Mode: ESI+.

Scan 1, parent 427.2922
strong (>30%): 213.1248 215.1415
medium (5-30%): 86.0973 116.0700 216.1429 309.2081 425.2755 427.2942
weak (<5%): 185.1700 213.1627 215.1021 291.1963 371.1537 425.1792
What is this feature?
C21H39N4O5+; most likely C21H38N4O5 as [M+H]+. No structure assigned. Class: Polypeptides. Observed at 163 s.
Chance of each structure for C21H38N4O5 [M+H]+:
  CC(C)CC(NC(=O)C(N)C(C)C)C(=O)N1CCCC1C(=O)NC(C(=O)O)C(C)C: 8%
  CCC(C)C(NC(=O)C(N)C(C)C)C(=O)N1CCCC1C(=O)NC(C(=O)O)C(C)C (in silico): 5%
  CC(C)CC(N)C(=O)NC(C(=O)N1CCCC1C(=O)NC(C(=O)O)C(C)C)C(C)C (in silico): 4%
  CCC(C)C(N)C(=O)NC(C(=O)N1CCCC1C(=O)NC(C(=O)O)C(C)C)C(C)C (in silico): 3%
  other: 80%
Annotated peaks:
  m/z 86.0973 C5H12N+
  m/z 116.0700 C5H10NO2+
  m/z 213.1627 C16H21+
  m/z 427.2942 C21H39N4O5+ (precursor)

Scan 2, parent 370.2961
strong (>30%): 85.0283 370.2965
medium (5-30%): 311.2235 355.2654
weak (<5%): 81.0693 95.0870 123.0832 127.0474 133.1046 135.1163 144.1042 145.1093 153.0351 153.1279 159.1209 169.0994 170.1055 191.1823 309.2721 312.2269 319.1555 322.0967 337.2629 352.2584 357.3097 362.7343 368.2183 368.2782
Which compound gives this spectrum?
Ion formula C21H40NO4+; adduct and structure open. Observed at 403 s.
Annotated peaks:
  m/z 81.0693 C6H9+
  m/z 85.0283 C4H5O2+
  m/z 95.0870 C7H11+
  m/z 135.1163 C10H15+
  m/z 153.1279 C10H17O+
  m/z 311.2235 C18H31O4+ loss of C3H9N
  m/z 370.2965 C21H40NO4+ (precursor)

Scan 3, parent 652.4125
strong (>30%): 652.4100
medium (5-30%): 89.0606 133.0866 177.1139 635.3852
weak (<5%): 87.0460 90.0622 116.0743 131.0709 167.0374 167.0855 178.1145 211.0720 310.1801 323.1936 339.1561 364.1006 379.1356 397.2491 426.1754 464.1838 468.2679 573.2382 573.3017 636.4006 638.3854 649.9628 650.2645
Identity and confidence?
Ion formula C28H62NO15+; adduct and structure open. Class: Organooxygen compounds. Observed at 188 s.
Annotated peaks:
  m/z 89.0606 C4H9O2+
  m/z 131.0709 C6H11O3+
  m/z 133.0866 C6H13O3+
  m/z 167.0855 C13H11+
  m/z 310.1801 C20H24NO2+
  m/z 339.1561 C21H23O4+
  m/z 635.3852 C28H59O15+ loss of NH3
  m/z 652.4100 C28H62NO15+ (precursor)

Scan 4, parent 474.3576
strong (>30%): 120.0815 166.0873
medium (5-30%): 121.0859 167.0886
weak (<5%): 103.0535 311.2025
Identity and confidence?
Ion formula C29H48NO4+; adduct and structure open. Class: Carboxylic acids and derivatives. Observed at 79 s.
Annotated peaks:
  m/z 120.0815 C8H10N+
  m/z 166.0873 C9H12NO2+

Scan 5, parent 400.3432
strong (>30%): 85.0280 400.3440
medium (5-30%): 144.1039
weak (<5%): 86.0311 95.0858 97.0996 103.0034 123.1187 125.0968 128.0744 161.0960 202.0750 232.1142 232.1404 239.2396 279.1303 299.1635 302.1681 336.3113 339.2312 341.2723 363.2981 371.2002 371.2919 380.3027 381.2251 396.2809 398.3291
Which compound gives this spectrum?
Ion formula C23H46NO4+; adduct and structure open. Class: Fatty Acyls. Observed at 482 s.
Annotated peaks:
  m/z 85.0280 C4H5O2+
  m/z 103.0034 C3H3O4+
  m/z 125.0968 C8H13O+
  m/z 161.0960 C11H13O+
  m/z 400.3440 C23H46NO4+ (precursor)

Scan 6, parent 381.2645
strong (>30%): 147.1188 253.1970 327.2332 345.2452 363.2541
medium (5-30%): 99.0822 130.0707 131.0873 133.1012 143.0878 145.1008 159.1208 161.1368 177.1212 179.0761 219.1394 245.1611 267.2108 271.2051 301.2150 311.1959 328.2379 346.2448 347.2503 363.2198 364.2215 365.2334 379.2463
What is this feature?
Ion formula C22H37O5+; adduct and structure open. Observed at 300 s.
Annotated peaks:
  m/z 133.1012 C10H13+
  m/z 145.1008 C11H13+
  m/z 219.1394 C14H19O2+ loss of C8H18O3
  m/z 253.1970 C19H25+ loss of C3H12O5
  m/z 267.2108 C20H27+ loss of C2H10O5
  m/z 271.2051 C19H27O+ loss of C3H10O4
  m/z 301.2150 C20H29O2+ loss of C2H8O3
  m/z 327.2332 C22H31O2+ loss of 3 H2O
  m/z 345.2452 C22H33O3+ loss of 2 H2O
  m/z 363.2541 C22H35O4+ loss of H2O
  m/z 365.2334 C21H33O5+ loss of CH4

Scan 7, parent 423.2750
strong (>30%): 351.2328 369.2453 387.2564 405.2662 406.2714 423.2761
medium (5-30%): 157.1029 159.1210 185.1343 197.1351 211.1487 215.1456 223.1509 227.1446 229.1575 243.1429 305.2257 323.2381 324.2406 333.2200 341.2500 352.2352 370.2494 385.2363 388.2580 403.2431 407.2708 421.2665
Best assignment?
Ion formula C24H39O6+; adduct and structure open. Class: Steroids and steroid derivatives. Observed at 242 s.
Annotated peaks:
  m/z 185.1343 C14H17+
  m/z 211.1487 C16H19+
  m/z 227.1446 C16H19O+ loss of C8H20O5
  m/z 229.1575 C16H21O+ loss of C8H18O5
  m/z 305.2257 C23H29+ loss of CH10O6
  m/z 323.2381 C23H31O+ loss of CH8O5
  m/z 333.2200 C24H29O+ loss of H10O5
  m/z 341.2500 C23H33O2+ loss of CH6O4
  m/z 351.2328 C24H31O2+ loss of H8O4
  m/z 369.2453 C24H33O3+ loss of 3 H2O
  m/z 387.2564 C24H35O4+ loss of 2 H2O
  m/z 405.2662 C24H37O5+ loss of H2O
  m/z 423.2761 C24H39O6+ (precursor)

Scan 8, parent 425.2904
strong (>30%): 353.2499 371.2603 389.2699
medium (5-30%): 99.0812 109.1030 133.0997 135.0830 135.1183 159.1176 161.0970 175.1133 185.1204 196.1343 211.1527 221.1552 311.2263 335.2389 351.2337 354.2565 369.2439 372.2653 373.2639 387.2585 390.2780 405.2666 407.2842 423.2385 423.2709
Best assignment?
C24H41O6+; most likely C24H40O6 as [M+H]+. No structure assigned. Class: Steroids and steroid derivatives. Observed at 283 s.
Annotated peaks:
  m/z 99.0812 C6H11O+
  m/z 133.0997 C10H13+
  m/z 135.1183 C10H15+
  m/z 159.1176 C12H15+
  m/z 161.0970 C11H13O+
  m/z 175.1133 C12H15O+
  m/z 221.1552 C14H21O2+
  m/z 353.2499 C24H33O2+ loss of H8O4
  m/z 371.2603 C24H35O3+ loss of 3 H2O
  m/z 389.2699 C24H37O4+ loss of 2 H2O

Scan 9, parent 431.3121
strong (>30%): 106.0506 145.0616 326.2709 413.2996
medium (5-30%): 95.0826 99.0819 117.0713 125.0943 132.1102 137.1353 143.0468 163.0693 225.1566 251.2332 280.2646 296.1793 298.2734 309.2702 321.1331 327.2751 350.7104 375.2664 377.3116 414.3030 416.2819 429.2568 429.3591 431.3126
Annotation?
C22H43N2O6+; most likely C22H42N2O6 as [M+H]+. No structure assigned. Observed at 459 s.
Chance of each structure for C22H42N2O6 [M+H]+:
  N-3-hydroxy-13-methyl-hexadecanoyl glycyl-serine, CC(C)CCCCCCCCCCCC(O)CC(=O)NCC(=O)NC(CO)C(=O)O: 46%
  CCCCCCCCCCCCCCC(O)CC(=O)NCC(=O)NC(CO)C(=O)O (in silico): 4%
  other: 50%
Annotated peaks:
  m/z 99.0819 C6H11O+
  m/z 106.0506 C3H8NO3+
  m/z 117.0713 C9H9+
  m/z 125.0943 C8H13O+
  m/z 145.0616 C5H9N2O3+
  m/z 280.2646 C18H34NO+ loss of C4H9NO5
  m/z 298.2734 C18H36NO2+ loss of C4H7NO4
  m/z 326.2709 C19H36NO3+ loss of C3H7NO3
  m/z 413.2996 C22H41N2O5+ loss of H2O
  m/z 431.3126 C22H43N2O6+ (precursor)

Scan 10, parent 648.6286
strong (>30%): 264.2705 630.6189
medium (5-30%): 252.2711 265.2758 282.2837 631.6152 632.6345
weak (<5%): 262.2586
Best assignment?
C42H82NO3+; most likely C42H81NO3 as [M+H]+. No structure assigned. Class: Sphingolipids. Observed at 854 s.
Annotated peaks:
  m/z 264.2705 C18H34N+
  m/z 630.6189 C42H80NO2+ loss of H2O

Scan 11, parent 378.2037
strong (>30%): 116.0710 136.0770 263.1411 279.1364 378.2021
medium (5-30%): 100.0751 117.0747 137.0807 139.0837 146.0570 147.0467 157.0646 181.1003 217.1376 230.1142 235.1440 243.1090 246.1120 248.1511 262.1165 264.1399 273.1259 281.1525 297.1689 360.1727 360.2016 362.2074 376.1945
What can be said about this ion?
C19H28N3O5+; most likely C19H27N3O5 as [M+H]+. No structure assigned. Class: Carboxylic acids and derivatives. Observed at 125 s.
Chance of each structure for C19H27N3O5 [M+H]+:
  Val-Tyr-Pro, CC(C)C(N)C(=O)NC(Cc1ccc(O)cc1)C(=O)N1CCCC1C(=O)O: 13%
  Tyr-Val-Pro, CC(C)C(NC(=O)C(N)Cc1ccc(O)cc1)C(=O)N1CCCC1C(=O)O: 4%
  other: 83%
Annotated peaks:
  m/z 100.0751 C5H10NO+
  m/z 116.0710 C5H10NO2+
  m/z 136.0770 C8H10NO+
  m/z 157.0646 C11H9O+
  m/z 181.1003 C14H13+ loss of C5H15N3O5
  m/z 230.1142 C9H16N3O4+ loss of C10H12O
  m/z 235.1440 C13H19N2O2+ loss of C6H9NO3
  m/z 246.1120 C14H16NO3+ loss of C5H12N2O2
  m/z 262.1165 C13H16N3O3+ loss of C6H12O2
  m/z 264.1399 C18H18NO+ loss of CH10N2O4
  m/z 297.1689 C16H25O5+ loss of C3H3N3
  m/z 378.2021 C19H28N3O5+ (precursor)

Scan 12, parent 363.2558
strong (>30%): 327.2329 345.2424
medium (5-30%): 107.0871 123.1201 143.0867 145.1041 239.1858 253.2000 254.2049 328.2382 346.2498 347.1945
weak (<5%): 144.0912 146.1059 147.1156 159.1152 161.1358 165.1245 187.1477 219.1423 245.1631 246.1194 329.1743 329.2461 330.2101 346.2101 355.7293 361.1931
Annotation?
Ion formula C22H35O4+; adduct and structure open. Observed at 301 s.
Annotated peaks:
  m/z 107.0871 C8H11+
  m/z 143.0867 C11H11+
  m/z 147.1156 C11H15+
  m/z 159.1152 C12H15+
  m/z 187.1477 C14H19+ loss of C8H16O4
  m/z 327.2329 C22H31O2+ loss of 2 H2O
  m/z 345.2424 C22H33O3+ loss of H2O

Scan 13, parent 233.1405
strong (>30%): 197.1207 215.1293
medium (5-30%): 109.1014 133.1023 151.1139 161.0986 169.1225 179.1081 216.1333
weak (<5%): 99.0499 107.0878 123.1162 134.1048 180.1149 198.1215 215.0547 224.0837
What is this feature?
C11H21O5+; most likely C11H20O5 as [M+H]+. No structure assigned. Observed at 189 s.
Chance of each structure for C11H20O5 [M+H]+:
  3-hydroxyundecanedioic acid, O=C(O)CCCCCCCC(O)CC(=O)O: 19%
  other: 81%
Annotated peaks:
  m/z 109.1014 C8H13+ loss of C3H8O5
  m/z 123.1162 C9H15+ loss of C2H6O5
  m/z 133.1023 C10H13+ loss of CH8O5
  m/z 169.1225 C10H17O2+ loss of CH2O2 + H2O
  m/z 179.1081 C11H15O2+ loss of 3 H2O
  m/z 215.1293 C11H19O4+ loss of H2O

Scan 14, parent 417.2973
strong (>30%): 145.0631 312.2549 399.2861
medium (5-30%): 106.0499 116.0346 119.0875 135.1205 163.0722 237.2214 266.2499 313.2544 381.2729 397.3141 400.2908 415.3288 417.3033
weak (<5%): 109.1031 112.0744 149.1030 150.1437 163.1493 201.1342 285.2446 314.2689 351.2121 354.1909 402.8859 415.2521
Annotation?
C21H41N2O6+; most likely C21H40N2O6 as [M+H]+. No structure assigned. Class: Carboxylic acids and derivatives. Observed at 432 s.
Chance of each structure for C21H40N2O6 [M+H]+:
  CCCCCCCCCCCCCC(O)CC(=O)NCC(=O)NC(CO)C(=O)O (in silico): 20%
  CC(C)CCCCCCCCCCC(O)CC(=O)NCC(=O)NC(CO)C(=O)O (in silico): 4%
  other: 76%
Annotated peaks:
  m/z 106.0499 C3H8NO3+
  m/z 116.0346 C4H6NO3+
  m/z 145.0631 C10H9O+
  m/z 163.0722 C5H11N2O4+
  m/z 237.2214 C16H29O+ loss of C5H12N2O5
  m/z 266.2499 C17H32NO+ loss of C4H9NO5
  m/z 312.2549 C18H34NO3+ loss of C3H7NO3
  m/z 314.2689 C18H36NO3+ loss of C3H5NO3
  m/z 381.2729 C21H37N2O4+ loss of 2 H2O
  m/z 399.2861 C21H39N2O5+ loss of H2O

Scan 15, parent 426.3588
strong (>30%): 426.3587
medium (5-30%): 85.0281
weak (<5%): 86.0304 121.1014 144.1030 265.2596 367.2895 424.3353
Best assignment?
Ion formula C25H48NO4+; adduct and structure open. Class: Fatty Acyls. Observed at 498 s.
Annotated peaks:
  m/z 85.0281 C4H5O2+
  m/z 121.1014 C9H13+
  m/z 144.1030 C7H14NO2+
  m/z 426.3587 C25H48NO4+ (precursor)

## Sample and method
Organism: Mus musculus
MS platform: maXis
Preparation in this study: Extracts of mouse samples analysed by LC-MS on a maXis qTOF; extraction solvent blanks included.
Genotype: Cd8a knockout
Model: MUP-uPA
Project: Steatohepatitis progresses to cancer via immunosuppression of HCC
Keywords: HCC, NAFLD, NASH
